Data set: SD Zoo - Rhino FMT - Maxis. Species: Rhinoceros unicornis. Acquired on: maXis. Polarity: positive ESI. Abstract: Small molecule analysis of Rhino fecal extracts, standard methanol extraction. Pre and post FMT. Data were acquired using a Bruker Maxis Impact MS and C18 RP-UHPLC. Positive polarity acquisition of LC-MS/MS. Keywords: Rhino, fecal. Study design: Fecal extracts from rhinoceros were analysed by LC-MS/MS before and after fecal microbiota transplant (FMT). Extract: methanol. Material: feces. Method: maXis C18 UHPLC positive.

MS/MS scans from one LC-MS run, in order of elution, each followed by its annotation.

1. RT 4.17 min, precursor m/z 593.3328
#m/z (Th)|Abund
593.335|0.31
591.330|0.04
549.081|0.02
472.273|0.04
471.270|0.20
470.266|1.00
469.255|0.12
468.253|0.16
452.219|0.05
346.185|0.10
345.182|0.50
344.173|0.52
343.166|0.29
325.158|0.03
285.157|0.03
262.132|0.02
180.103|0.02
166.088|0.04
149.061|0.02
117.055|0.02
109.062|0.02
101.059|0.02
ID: Ion C33H45N4O6+, likely [M+H]+ of C33H44N4O6; structure open. Confidence 0.99.
Ranked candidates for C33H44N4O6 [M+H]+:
  0.49 Urobilinogen, CCC1=C(C)C(Cc2[nH]c(Cc3[nH]c(CC4NC(=O)C(C)=C4CC)c(C)c3CCC(=O)O)c(CCC(=O)O)c2C)NC1=O
  0.03 CCC1=C(C)C(Cc2[nH]c(Cc3[nH]c(CC4NC(=O)C(CC)=C4C)c(C)c3CCC(=O)O)c(CCC(=O)O)c2C)NC1=O
  0.03 CCC=C(C)C(Cc1[nH]c(C=C2N=C(CC3NC(=O)C(C)=C3CC)C(C)=C2CCC(=O)O)c(CCC(=O)O)c1C)NC=O
  0.45 other
Fragment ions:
  343.166 C19H23N2O4+
  344.173 C19H24N2O4+•
  345.182 C19H25N2O4+
  452.219 C25H30N3O5+
  470.266 C26H36N3O5+

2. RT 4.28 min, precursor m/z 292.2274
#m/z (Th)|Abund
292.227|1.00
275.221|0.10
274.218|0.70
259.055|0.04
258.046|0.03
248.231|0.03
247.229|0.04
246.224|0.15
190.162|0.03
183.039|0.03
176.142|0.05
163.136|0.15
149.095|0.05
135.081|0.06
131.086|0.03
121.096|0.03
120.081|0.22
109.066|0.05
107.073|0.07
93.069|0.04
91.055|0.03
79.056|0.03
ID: Ion C18H30NO2+, likely [M+H]+ of C18H29NO2; structure open. Confidence 0.96.
Fragment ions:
  91.055 C7H7+
  109.066 C7H9O+
  120.081 C8H10N+
  131.086 C10H11+
  135.081 C9H11O+
  163.136 C11H17N+•
  274.218 C18H28NO+
  292.227 C18H30NO2+ precursor

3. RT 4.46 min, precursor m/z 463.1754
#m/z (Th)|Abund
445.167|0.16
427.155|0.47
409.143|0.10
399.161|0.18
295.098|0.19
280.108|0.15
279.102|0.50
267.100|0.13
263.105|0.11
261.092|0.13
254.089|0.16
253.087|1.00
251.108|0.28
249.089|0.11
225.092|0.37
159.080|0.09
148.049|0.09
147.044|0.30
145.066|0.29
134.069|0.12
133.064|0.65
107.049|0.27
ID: Composition C27H27O7+; not identified further. Confidence 0.95.
Fragment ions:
  107.049 C7H7O+
  133.064 C9H9O+
  145.066 C10H9O+
  147.044 C9H7O2+
  159.080 C11H11O+
  225.092 C15H13O2+
  251.108 C17H15O2+
  253.087 C16H13O3+
  261.092 C18H13O2+
  279.102 C18H15O3+
  295.098 C18H15O4+
  399.161 C26H23O4+
  409.143 C27H21O4+
  427.155 C27H23O5+
  445.167 C27H25O6+

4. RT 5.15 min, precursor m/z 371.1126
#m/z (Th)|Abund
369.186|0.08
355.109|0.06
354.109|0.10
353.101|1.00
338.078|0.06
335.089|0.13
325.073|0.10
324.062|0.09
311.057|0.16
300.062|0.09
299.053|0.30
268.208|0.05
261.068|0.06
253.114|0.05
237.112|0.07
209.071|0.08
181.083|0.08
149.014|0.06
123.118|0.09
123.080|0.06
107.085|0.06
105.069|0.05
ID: Composition C20H19O7+; not identified further. Confidence 0.96.
Fragment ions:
  107.085 C8H11+
  123.080 C8H11O+
  311.057 C17H11O6+
  325.073 C18H13O6+
  353.101 C20H17O6+
  354.109 C20H18O6+•

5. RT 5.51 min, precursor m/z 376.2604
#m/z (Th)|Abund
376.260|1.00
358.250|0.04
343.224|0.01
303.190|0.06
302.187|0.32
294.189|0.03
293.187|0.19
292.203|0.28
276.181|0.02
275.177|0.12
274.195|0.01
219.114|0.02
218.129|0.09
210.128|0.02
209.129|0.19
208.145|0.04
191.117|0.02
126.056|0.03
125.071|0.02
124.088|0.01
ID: Composition C21H34N3O3+; not identified further. Confidence 0.94.
Fragment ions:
  125.071 C6H9N2O+
  126.056 C6H8NO2+
  208.145 C11H18N3O+
  209.129 C11H17N2O2+
  218.129 C12H16N3O+
  219.114 C12H15N2O2+
  275.177 C16H23N2O2+
  292.203 C16H26N3O2+
  293.187 C16H25N2O3+
  302.187 C17H24N3O2+
  358.250 C21H32N3O2+
  376.260 C21H34N3O3+ precursor

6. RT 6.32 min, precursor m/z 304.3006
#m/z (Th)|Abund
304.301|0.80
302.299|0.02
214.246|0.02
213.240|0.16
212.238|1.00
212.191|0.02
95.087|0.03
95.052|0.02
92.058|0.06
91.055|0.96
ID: [M]+ of C21H38N: Benzododecinium, CCCCCCCCCCCC[N+](C)(C)Cc1ccccc1, or an isomer much like it. Confidence 0.96.
Ranked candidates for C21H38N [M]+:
  0.96 Benzododecinium, CCCCCCCCCCCC[N+](C)(C)Cc1ccccc1
  0.04 other
Fragment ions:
  91.055 C7H7+
  212.238 C14H30N+

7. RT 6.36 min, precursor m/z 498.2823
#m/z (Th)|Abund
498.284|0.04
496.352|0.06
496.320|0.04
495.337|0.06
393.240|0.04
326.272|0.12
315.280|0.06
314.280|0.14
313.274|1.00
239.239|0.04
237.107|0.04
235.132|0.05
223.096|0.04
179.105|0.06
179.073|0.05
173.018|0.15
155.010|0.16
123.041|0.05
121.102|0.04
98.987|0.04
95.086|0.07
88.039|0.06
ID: Composition C22H45NO9P+; not identified further. Likely class: Glycerophospholipids. Confidence 1.00.
Fragment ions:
  88.039 C3H6NO2+
  95.086 C7H11+
  121.102 C9H13+
  155.010 C3H8O5P+
  223.096 C12H15O4+
  235.132 C14H19O3+
  313.274 C19H37O3+
  498.284 C22H45NO9P+ precursor

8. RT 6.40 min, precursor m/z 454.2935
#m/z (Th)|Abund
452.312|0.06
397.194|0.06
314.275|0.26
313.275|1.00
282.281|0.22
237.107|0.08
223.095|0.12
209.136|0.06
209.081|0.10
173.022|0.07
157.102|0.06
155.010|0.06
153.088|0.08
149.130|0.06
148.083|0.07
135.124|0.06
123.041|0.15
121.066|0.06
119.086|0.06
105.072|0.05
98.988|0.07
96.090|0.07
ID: LPE 16:0, C21H44NO7P, [M+H]+; lysophosphatidylethanolamine by its class-specific fragments. Branching and the place of the chain on the backbone are not determined.
Fragment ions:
  119.086 C9H11+
  121.066 C8H9O+
  155.010 C3H8O5P+
  157.102 C12H13+
  173.022 C3H10O6P+
  209.081 C11H13O4+
  282.281 C18H36NO+
  313.275 C19H37O3+

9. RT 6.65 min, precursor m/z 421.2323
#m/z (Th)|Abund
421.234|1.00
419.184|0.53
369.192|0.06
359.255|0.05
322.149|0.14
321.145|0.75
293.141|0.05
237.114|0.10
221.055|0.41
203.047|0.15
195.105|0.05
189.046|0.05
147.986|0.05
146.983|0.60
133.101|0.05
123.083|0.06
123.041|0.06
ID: Ion C18H39NaO7P+, likely [M+Na]+ of C18H39O7P; structure open. Confidence 0.94.
Ranked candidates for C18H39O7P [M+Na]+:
  0.16 Tri(butoxyethyl)phosphate, CCCCOCCOP(=O)(OCCOCCCC)OCCOCCCC
  0.84 other
Fragment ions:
  133.101 C10H13+
  146.983 C2H5NaO4P+
  221.055 C6H15NaO5P+
  321.145 C12H27NaO6P+
  421.234 C18H39NaO7P+ precursor

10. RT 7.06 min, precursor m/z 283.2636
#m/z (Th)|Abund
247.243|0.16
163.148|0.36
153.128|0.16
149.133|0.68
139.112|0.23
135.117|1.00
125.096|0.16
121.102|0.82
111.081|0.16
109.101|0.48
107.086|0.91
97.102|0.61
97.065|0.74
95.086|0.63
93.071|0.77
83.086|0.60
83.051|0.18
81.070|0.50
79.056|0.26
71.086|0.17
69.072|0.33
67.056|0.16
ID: Composition C18H35O2+; not identified further. Confidence 1.00.
Fragment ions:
  71.086 C5H11+
  81.070 C6H9+
  83.086 C6H11+
  93.071 C7H9+
  95.086 C7H11+
  97.065 C6H9O+
  97.102 C7H13+
  107.086 C8H11+
  109.101 C8H13+
  111.081 C7H11O+
  121.102 C9H13+
  125.096 C8H13O+
  135.117 C10H15+
  139.112 C9H15O+
  149.133 C11H17+
  153.128 C10H17O+
  247.243 C18H31+

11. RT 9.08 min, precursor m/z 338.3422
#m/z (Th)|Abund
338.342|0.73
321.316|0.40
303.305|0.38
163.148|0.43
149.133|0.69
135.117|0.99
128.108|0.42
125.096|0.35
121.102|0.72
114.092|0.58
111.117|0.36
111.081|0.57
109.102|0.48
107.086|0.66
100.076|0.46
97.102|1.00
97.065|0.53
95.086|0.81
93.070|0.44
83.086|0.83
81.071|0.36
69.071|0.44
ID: Composition C22H44NO+; not identified further. Confidence 1.00.
Fragment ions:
  69.071 C5H9+
  81.071 C6H9+
  83.086 C6H11+
  93.070 C7H9+
  95.086 C7H11+
  97.065 C6H9O+
  97.102 C7H13+
  100.076 C5H10NO+
  107.086 C8H11+
  109.102 C8H13+
  111.081 C7H11O+
  111.117 C8H15+
  114.092 C6H12NO+
  121.102 C9H13+
  125.096 C8H13O+
  128.108 C7H14NO+
  135.117 C10H15+
  149.133 C11H17+
  163.148 C12H19+
  303.305 C22H39+
  321.316 C22H41O+
  338.342 C22H44NO+ precursor

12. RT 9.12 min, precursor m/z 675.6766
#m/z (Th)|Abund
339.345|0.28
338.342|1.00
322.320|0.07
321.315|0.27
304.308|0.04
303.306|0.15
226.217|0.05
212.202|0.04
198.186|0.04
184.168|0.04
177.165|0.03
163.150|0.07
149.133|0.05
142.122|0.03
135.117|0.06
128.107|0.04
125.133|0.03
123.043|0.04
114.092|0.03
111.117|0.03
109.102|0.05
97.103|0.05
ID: Composition C44H87N2O2+; not identified further. Confidence 0.99.
Fragment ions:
  109.102 C8H13+
  135.117 C10H15+
  149.133 C11H17+
  226.217 C14H28NO+
  303.306 C22H39+
  321.315 C22H41O+
  338.342 C22H44NO+

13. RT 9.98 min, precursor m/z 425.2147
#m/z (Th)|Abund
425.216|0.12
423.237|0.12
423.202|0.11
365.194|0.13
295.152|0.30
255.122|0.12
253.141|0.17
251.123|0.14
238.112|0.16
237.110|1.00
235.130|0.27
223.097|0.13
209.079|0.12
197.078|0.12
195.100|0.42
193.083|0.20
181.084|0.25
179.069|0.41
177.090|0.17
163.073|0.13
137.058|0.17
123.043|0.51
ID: Ion C20H34NaO8+, likely [M+Na]+ of C20H34O8; structure open. Confidence 0.90.
Fragment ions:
  163.073 C8H12NaO2+
  177.090 C9H14NaO2+
  179.069 C8H12NaO3+
  181.084 C8H14NaO3+
  193.083 C9H14NaO3+
  195.100 C9H16NaO3+
  209.079 C9H14NaO4+
  223.097 C12H15O4+
  235.130 C12H20NaO3+
  253.141 C12H22NaO4+
  295.152 C14H24NaO5+
  365.194 C18H30NaO6+
  425.216 C20H34NaO8+ precursor

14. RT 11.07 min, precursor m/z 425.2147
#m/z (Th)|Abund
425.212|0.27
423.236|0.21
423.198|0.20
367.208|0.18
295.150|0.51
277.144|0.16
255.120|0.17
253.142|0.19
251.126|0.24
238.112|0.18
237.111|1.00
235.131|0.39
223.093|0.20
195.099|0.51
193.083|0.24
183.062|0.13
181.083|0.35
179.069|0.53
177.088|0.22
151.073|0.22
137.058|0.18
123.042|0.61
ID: Ion C20H34NaO8+, likely [M+Na]+ of C20H34O8; structure open. Confidence 0.90.
Fragment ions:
  151.073 C7H12NaO2+
  177.088 C9H14NaO2+
  179.069 C8H12NaO3+
  181.083 C8H14NaO3+
  193.083 C9H14NaO3+
  195.099 C9H16NaO3+
  235.131 C12H20NaO3+
  251.126 C12H20NaO4+
  253.142 C12H22NaO4+
  255.120 C11H20NaO5+
  367.208 C18H32NaO6+
  425.212 C20H34NaO8+ precursor
